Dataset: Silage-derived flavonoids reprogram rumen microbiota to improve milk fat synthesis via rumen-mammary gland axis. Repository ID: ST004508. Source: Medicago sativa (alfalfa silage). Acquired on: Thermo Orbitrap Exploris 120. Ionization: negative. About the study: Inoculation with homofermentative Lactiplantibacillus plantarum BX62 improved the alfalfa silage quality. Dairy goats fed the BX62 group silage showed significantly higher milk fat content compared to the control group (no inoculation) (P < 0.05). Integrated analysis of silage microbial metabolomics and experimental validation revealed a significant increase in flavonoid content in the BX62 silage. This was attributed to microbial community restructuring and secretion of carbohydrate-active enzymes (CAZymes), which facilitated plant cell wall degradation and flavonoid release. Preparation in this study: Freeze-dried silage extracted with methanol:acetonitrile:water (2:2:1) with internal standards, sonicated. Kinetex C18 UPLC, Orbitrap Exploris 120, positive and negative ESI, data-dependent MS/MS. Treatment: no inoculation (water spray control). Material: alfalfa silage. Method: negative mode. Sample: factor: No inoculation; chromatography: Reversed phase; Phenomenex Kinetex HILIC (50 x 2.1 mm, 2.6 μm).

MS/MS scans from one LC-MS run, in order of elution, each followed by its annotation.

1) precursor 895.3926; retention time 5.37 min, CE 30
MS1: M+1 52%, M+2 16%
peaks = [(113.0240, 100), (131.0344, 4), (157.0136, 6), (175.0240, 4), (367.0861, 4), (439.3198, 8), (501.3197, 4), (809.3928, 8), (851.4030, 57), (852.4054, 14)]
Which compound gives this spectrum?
Likely formula C44H64O19 ([M-H]-, ion C44H63O19-).
Annotated peaks: 851.4030: C43H63O17-; 809.3928: C41H61O16-; 501.3197: C30H45O6-; 439.3198: C29H43O3-; 367.0861: C13H19O12-; 175.0240: C6H7O6-; 157.0136: C6H5O5-; 113.0240: C5H5O3-

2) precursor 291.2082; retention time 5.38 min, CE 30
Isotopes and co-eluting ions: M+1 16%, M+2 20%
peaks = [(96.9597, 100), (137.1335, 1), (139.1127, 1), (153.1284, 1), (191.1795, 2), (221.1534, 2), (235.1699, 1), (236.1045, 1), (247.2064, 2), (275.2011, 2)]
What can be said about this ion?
Not annotated.

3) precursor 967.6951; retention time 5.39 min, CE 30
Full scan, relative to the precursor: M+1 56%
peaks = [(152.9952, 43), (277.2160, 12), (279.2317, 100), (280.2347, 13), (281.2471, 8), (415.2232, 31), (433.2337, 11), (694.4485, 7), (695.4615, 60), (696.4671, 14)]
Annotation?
Unassigned.

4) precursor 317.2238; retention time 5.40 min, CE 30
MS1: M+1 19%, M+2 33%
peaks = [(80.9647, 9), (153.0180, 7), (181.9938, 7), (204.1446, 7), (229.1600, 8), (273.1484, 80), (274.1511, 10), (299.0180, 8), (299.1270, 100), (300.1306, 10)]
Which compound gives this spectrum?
No confident match or formula.

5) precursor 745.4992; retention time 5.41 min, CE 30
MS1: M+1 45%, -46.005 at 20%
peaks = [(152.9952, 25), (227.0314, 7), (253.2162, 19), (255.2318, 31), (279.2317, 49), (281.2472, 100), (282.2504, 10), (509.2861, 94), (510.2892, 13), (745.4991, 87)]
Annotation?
Fragments are those of a phosphatidylglycerol (or its isomer BMP). Mass fits PG 34:2, C40H75O10P, as [M-H]-. Sum composition; the individual chains are not resolved.
Annotated peaks: 745.4991: C40H74O10P- precursor; 509.2861: C24H46O9P-; 281.2472: C18H33O2-; 279.2317: C18H31O2-; 255.2318: C16H31O2-; 253.2162: C16H29O2-; 227.0314: C6H12O7P-; 152.9952: C3H6O5P-
